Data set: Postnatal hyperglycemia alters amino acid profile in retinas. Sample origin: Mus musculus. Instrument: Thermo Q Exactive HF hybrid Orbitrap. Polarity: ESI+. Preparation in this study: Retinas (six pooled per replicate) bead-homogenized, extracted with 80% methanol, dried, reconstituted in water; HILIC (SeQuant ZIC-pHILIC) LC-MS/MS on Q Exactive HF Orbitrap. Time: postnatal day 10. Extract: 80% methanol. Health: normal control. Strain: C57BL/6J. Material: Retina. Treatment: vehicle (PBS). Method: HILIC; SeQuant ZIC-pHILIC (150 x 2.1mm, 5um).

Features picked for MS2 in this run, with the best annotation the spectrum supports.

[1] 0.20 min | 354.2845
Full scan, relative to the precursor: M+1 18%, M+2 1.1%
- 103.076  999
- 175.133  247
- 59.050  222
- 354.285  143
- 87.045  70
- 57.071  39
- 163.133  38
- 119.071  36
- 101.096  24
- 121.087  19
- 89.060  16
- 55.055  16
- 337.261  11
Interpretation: Likely formula C17H36O6 ([M+NH4]+, ion C17H40NO6+). Class: Organooxygen compounds. Estimated probability 0.95.
Peak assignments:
  354.285 C17H40NO6+ precursor
  175.133 C9H19O3+
  103.076 C5H11O2+
  87.045 C4H7O2+
  59.050 C3H7O+
Candidates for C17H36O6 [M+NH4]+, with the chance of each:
  CCCCOCCOCCOCOCCOCCOCCCC: 0.42
  other: 0.58

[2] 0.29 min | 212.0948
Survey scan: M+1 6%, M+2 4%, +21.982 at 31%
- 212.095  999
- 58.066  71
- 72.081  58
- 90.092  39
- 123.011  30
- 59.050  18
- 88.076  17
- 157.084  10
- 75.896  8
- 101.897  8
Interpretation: Composition C7H18NO4S+; not identified further. Estimated probability 1.00.
Peak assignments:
  212.095 C7H18NO4S+ precursor
  123.011 C3H7O3S+
  90.092 C4H12NO+
  88.076 C4H10NO+
  72.081 C4H10N+
  59.050 C3H7O+
  58.066 C3H8N+

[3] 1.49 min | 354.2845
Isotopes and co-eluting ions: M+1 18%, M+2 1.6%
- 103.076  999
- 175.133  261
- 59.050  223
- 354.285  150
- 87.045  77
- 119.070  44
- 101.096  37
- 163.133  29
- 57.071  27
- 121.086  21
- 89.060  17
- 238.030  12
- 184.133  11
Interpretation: Likely formula C17H36O6 ([M+NH4]+, ion C17H40NO6+). Class: Organooxygen compounds. Estimated probability 0.94.
Peak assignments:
  354.285 C17H40NO6+ precursor
  175.133 C9H19O3+
  119.070 C5H11O3+
  103.076 C5H11O2+
  87.045 C4H7O2+
  59.050 C3H7O+
Candidates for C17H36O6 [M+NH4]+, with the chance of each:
  CCCCOCCOCCOCOCCOCCOCCCC: 0.42
  other: 0.58

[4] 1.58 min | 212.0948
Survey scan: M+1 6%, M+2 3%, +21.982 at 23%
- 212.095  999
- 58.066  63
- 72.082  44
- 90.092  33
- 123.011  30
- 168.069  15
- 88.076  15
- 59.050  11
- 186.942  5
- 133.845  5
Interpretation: Composition C7H18NO4S+; not identified further. Class: Organic sulfonic acids and derivatives. Estimated probability 1.00.
Peak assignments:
  212.095 C7H18NO4S+ precursor
  168.069 C5H14NO3S+
  123.011 C3H7O3S+
  90.092 C4H12NO+
  88.076 C4H10NO+
  72.082 C4H10N+
  59.050 C3H7O+
  58.066 C3H8N+

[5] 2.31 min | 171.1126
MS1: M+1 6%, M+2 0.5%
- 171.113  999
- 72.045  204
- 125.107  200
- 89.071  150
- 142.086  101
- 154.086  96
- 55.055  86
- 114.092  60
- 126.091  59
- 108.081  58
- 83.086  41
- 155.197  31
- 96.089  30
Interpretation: Composition C8H15N2O2+; not identified further. Estimated probability 0.99.
Peak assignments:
  171.113 C8H15N2O2+ precursor
  154.086 C8H12NO2+
  142.086 C7H12NO2+
  126.091 C7H12NO+
  125.107 C7H13N2+
  114.092 C6H12NO+
  108.081 C7H10N+
  89.071 C3H9N2O+
  83.086 C6H11+
  72.045 C3H6NO+
  55.055 C4H7+

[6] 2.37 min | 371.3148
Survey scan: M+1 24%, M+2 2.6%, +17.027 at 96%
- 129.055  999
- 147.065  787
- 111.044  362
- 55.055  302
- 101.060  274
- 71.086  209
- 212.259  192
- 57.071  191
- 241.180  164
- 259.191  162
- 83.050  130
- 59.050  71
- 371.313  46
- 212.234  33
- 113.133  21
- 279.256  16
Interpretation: [M+H]+ of Di(2-ethylhexyl) adipate (C22H42O4); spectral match. C(C)CCC(CC)COC(=O)CCCCC(=O)OCC(CC)CCCC Isomers are not excluded. Belongs to Lipids and lipid-like molecules > Fatty Acyls.
Peak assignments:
  371.313 C22H43O4+ precursor
  259.191 C14H27O4+
  241.180 C14H25O3+
  147.065 C6H11O4+
  129.055 C6H9O3+
  111.044 C6H7O2+
  101.060 C5H9O2+
  83.050 C5H7O+
  71.086 C5H11+
  59.050 C3H7O+
  57.071 C4H9+
  55.055 C4H7+

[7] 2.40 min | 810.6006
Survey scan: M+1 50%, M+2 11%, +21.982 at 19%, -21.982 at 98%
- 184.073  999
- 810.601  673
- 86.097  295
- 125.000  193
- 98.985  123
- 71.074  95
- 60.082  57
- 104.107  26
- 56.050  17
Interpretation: Lipid: PC 38:4 (C46H84NO8P, [M+H]+). Sum composition; the individual chains are not resolved.
Peak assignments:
  810.601 C46H85NO8P+ precursor
  184.073 C5H15NO4P+
  125.000 C2H6O4P+
  98.985 H4O4P+
  86.097 C5H12N+
  60.082 C3H10N+

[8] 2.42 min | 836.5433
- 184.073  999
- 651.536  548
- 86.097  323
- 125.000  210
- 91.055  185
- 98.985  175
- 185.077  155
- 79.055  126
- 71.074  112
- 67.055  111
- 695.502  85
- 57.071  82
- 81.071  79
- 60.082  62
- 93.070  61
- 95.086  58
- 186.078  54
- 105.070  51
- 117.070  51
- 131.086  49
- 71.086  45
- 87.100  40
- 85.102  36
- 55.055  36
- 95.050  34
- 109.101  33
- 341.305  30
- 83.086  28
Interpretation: Likely formula C46H78NO10P ([M+H]+, ion C46H79NO10P+). Class: Glycerophospholipids. Estimated probability 0.96.
Peak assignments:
  695.502 C40H72O7P+
  184.073 C5H15NO4P+
  131.086 C10H11+
  125.000 C2H6O4P+
  117.070 C9H9+
  105.070 C8H9+
  98.985 H4O4P+
  95.086 C7H11+
  93.070 C7H9+
  91.055 C7H7+
  86.097 C5H12N+
  81.071 C6H9+
  79.055 C6H7+
  71.086 C5H11+
  67.055 C5H7+
  60.082 C3H10N+
  57.071 C4H9+

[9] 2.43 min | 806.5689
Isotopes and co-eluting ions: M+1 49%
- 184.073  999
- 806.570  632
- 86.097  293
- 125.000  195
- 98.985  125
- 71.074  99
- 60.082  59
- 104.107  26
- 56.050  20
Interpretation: phosphatidylcholine; PC 38:6; C46H80NO8P; [M+H]+. Sum composition; the individual chains are not resolved.
Peak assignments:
  806.570 C46H81NO8P+ precursor
  184.073 C5H15NO4P+
  125.000 C2H6O4P+
  98.985 H4O4P+
  86.097 C5H12N+
  60.082 C3H10N+

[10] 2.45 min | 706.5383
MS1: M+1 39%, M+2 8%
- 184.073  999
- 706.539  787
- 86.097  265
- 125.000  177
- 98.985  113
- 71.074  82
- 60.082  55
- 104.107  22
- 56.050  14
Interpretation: Lipid: PC 30:0 (C38H76NO8P, [M+H]+).
Peak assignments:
  706.539 C38H77NO8P+ precursor
  184.073 C5H15NO4P+
  125.000 C2H6O4P+
  98.985 H4O4P+
  86.097 C5H12N+
  60.082 C3H10N+

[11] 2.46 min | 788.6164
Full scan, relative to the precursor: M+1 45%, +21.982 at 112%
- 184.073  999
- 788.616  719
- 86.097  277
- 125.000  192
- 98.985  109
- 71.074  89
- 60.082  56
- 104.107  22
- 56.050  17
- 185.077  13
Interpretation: Lipid: PC 36:1 (C44H86NO8P, [M+H]+). Only the total of carbons and double bonds is known.
Peak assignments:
  788.616 C44H87NO8P+ precursor
  184.073 C5H15NO4P+
  125.000 C2H6O4P+
  98.985 H4O4P+
  86.097 C5H12N+
  60.082 C3H10N+

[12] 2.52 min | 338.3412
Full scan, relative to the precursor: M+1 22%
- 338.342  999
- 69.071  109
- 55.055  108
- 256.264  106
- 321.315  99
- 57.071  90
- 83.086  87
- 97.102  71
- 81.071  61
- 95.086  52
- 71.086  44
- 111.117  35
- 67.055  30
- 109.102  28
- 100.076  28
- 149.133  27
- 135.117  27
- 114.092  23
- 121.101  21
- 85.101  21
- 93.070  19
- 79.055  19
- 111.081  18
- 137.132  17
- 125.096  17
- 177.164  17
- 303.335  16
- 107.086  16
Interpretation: Composition C22H44NO+; not identified further. Estimated probability 1.00.
Peak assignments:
  338.342 C22H44NO+ precursor
  321.315 C22H41O+
  256.264 C16H34NO+
  177.164 C13H21+
  149.133 C11H17+
  137.132 C10H17+
  135.117 C10H15+
  125.096 C8H13O+
  121.101 C9H13+
  114.092 C6H12NO+
  111.117 C8H15+
  111.081 C7H11O+
  109.102 C8H13+
  107.086 C8H11+
  100.076 C5H10NO+
  97.102 C7H13+
  95.086 C7H11+
  93.070 C7H9+
  85.101 C6H13+
  83.086 C6H11+
  81.071 C6H9+
  79.055 C6H7+
  71.086 C5H11+
  69.071 C5H9+
  67.055 C5H7+
  57.071 C4H9+
  55.055 C4H7+

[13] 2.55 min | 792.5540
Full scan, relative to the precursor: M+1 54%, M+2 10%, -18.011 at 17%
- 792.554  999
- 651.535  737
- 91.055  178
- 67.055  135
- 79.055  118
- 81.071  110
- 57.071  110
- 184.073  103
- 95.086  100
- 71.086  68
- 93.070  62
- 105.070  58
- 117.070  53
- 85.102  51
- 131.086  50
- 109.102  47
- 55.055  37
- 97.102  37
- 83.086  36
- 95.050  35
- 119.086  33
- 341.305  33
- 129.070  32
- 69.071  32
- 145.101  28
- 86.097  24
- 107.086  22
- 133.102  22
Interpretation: Composition C45H79NO8P+; not identified further. Estimated probability 1.00.
Peak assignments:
  792.554 C45H79NO8P+ precursor
  651.535 C43H71O4+
  341.305 C21H41O3+
  184.073 C5H15NO4P+
  131.086 C10H11+
  129.070 C10H9+
  119.086 C9H11+
  117.070 C9H9+
  109.102 C8H13+
  105.070 C8H9+
  97.102 C7H13+
  95.086 C7H11+
  95.050 C6H7O+
  93.070 C7H9+
  91.055 C7H7+
  85.102 C6H13+
  83.086 C6H11+
  81.071 C6H9+
  79.055 C6H7+
  71.086 C5H11+
  69.071 C5H9+
  67.055 C5H7+
  57.071 C4H9+
  55.055 C4H7+

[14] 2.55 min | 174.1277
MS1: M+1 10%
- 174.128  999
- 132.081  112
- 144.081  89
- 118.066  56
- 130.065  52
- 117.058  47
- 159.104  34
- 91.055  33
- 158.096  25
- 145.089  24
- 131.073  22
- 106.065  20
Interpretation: 2,2,4-Trimethyl-1,2-dihydroquinoline, C12H15N, [M+H]+, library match (level 2). SMILES CC1=CC(C)(C)Nc2ccccc21.
Peak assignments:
  174.128 C12H16N+ precursor
  159.104 C11H13N+•
  158.096 C11H12N+
  145.089 C10H11N+•
  144.081 C10H10N+
  132.081 C9H10N+
  131.073 C9H9N+•
  130.065 C9H8N+
  118.066 C8H8N+
  117.058 C8H7N+•
  106.065 C7H8N+
  91.055 C7H7+

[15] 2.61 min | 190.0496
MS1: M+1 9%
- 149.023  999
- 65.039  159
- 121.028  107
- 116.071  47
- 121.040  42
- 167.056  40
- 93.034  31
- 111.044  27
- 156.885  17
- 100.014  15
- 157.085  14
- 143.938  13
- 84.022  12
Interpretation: Composition C10H8NO3+; not identified further. Estimated probability 0.99.
Peak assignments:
  149.023 C8H5O3+
  121.028 C7H5O2+
  65.039 C5H5+

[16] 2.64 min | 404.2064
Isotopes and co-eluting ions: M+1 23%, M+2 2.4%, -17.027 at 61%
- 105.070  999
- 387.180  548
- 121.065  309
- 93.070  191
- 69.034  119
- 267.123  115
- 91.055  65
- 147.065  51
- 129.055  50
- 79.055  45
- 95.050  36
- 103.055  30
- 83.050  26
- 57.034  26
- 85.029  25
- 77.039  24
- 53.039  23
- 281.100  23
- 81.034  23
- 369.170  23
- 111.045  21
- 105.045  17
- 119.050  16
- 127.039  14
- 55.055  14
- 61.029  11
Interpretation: Likely formula C22H26O6 ([M+NH4]+, ion C22H30NO6+). Estimated probability 0.98.
Peak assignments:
  387.180 C22H27O6+
  267.123 C14H19O5+
  147.065 C6H11O4+
  129.055 C6H9O3+
  121.065 C8H9O+
  105.070 C8H9+
  93.070 C7H9+
  91.055 C7H7+
  79.055 C6H7+
  69.034 C4H5O+
Candidates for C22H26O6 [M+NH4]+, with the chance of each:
  Cc1ccc(C2OC3COC(c4ccc(C)cc4)OC3C(C(O)CO)O2)cc1: 0.47
  Cc1cccc(C2OC3COC(c4cccc(C)c4)OC3C(C(O)CO)O2)c1: 0.06
  Cc1ccccc1C1OC2COC(c3ccccc3C)OC2C(C(O)CO)O1: 0.05
  Cc1ccc(C2OCC(C3OC(c4ccc(C)cc4)OC3C(O)CO)O2)cc1: 0.04
  other: 0.38

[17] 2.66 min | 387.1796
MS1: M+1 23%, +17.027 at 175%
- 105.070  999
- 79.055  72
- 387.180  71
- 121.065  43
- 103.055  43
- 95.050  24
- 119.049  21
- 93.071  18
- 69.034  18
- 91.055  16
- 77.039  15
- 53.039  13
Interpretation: Composition C22H27O6+; not identified further. Estimated probability 0.99.
Peak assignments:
  387.180 C22H27O6+ precursor
  121.065 C8H9O+
  105.070 C8H9+
  103.055 C8H7+
  79.055 C6H7+

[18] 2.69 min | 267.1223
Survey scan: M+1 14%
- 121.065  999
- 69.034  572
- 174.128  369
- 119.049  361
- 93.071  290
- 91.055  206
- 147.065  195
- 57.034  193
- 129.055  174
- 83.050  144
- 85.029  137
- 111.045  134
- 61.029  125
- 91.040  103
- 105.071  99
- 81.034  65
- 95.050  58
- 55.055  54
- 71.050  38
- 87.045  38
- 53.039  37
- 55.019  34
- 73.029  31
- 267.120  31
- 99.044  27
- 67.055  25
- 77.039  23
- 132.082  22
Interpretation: Composition C14H19O5+; not identified further. Estimated probability 1.00.
Peak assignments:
  147.065 C6H11O4+
  129.055 C6H9O3+
  121.065 C8H9O+
  119.049 C8H7O+
  111.045 C6H7O2+
  105.071 C8H9+
  95.050 C6H7O+
  93.071 C7H9+
  91.055 C7H7+
  91.040 C3H7O3+
  85.029 C4H5O2+
  83.050 C5H7O+
  81.034 C5H5O+
  69.034 C4H5O+
  61.029 C2H5O2+
  57.034 C3H5O+
  55.055 C4H7+
Candidates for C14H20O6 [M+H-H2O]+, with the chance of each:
  Cc1ccc(C2OC(CO)C(O)C(C(O)CO)O2)cc1: 0.06
  Cc1ccc(C2OCC(O)C(C(O)C(O)CO)O2)cc1: 0.06
  other: 0.88

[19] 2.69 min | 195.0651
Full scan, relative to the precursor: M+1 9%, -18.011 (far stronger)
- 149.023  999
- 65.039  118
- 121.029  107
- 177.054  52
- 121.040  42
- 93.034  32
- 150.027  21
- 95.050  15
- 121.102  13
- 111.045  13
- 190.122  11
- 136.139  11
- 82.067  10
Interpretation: Composition C10H11O4+; not identified further. Class: Benzene and substituted derivatives. Estimated probability 1.00.
Peak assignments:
  177.054 C10H9O3+
  149.023 C8H5O3+
  121.029 C7H5O2+
  65.039 C5H5+

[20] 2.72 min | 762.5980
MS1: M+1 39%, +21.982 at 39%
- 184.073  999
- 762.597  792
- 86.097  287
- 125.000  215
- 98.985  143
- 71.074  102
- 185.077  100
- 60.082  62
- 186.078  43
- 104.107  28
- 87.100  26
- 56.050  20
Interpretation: Lipid: PC 34:0 (C42H84NO8P, [M+H]+). Sum composition; the individual chains are not resolved.
Peak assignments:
  762.597 C42H85NO8P+ precursor
  184.073 C5H15NO4P+
  125.000 C2H6O4P+
  98.985 H4O4P+
  86.097 C5H12N+
  60.082 C3H10N+
